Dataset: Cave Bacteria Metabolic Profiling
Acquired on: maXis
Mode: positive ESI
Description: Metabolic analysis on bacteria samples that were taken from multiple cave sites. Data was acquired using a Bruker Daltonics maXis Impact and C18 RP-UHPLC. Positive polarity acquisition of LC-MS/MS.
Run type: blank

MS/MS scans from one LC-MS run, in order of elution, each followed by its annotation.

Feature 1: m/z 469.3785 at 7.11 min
tall (50-100%): 287.174 [C13H29NaO3P+], 469.378 [C26H55NaO3P+ (precursor)] | short (0-10%): 104.971 [H3NaO3P+], 288.177
Annotation: C26H55NaO3P+; most likely C26H55O3P as [M+Na]+. No structure assigned.
Structure candidates for C26H55O3P [M+Na]+, most likely first: ditridecyl hydrogen phosphite, CCCCCCCCCCCCCOP(O)OCCCCCCCCCCCCC 47%; bis(11-methyldodecyl) hydrogen phosphite, CC(C)CCCCCCCCCCOP(O)OCCCCCCCCCCC(C)C 18%; other 35%

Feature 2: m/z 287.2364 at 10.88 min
tall (50-100%): 161.095 [C11H13O+], 285.222, 287.237 [C20H31O+ (precursor)] | medium (10-50%): 109.100 [C8H13+], 143.085 [C11H11+], 147.081 [C10H11O+], 157.101 [C12H13+], 159.116 [C12H15+], 161.134 [C12H17+], 171.118 [C13H15+], 175.110 [C12H15O+], 185.131 [C14H17+], 187.114, 187.148 [C14H19+], 197.135, 201.128 [C14H17O+ (C6H14 lost)], 213.163 [C16H21+ (C4H10O lost)], 259.205 [C18H27O+ (C2H4 lost)]
Annotation: The ion is C20H31O+.
Structure candidates for C20H30O [M+H]+, most likely first: Ferruginol, CC(C)c1cc2c(cc1O)C1(C)CCCC(C)(C)C1CC2 12%; C=CC1(C)CCC=C2C1CCC1C(C)(C=O)CCCC21C 3%; other 85%

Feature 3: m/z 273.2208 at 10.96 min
tall (50-100%): 273.219 [C19H29O+ (precursor)] | medium (10-50%): 97.067 [C6H9O+], 105.068 [C8H9+], 107.085 [C8H11+], 119.085 [C9H11+], 121.066 [C8H9O+], 131.091, 135.080 [C9H11O+], 143.085 [C11H11+], 145.102 [C11H13+], 147.116 [C11H15+], 155.082, 159.117 [C12H15+], 175.146 [C13H19+ (C6H10O lost)], 188.117, 230.172, 255.208 [C19H27+ (H2O lost)], 258.200
Annotation: The ion is C19H29O+.

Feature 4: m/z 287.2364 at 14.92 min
tall (50-100%): 287.237 [C20H31O+ (precursor)] | medium (10-50%): 107.085 [C8H11+], 119.086 [C9H11+], 133.101 [C10H13+], 135.115 [C10H15+], 143.084 [C11H11+], 147.117 [C11H15+], 157.102 [C12H13+], 171.115 [C13H15+], 185.132 [C14H17+], 199.146 [C15H19+ (C5H12O lost)], 213.163 [C16H21+ (C4H10O lost)], 227.179 [C17H23+ (C3H8O lost)], 269.226 [C20H29+ (H2O lost)], 285.220 | short (0-10%): 109.102 [C8H13+], 135.080 [C9H11O+], 161.131 [C12H17+]
Annotation: The ion is C20H31O+.
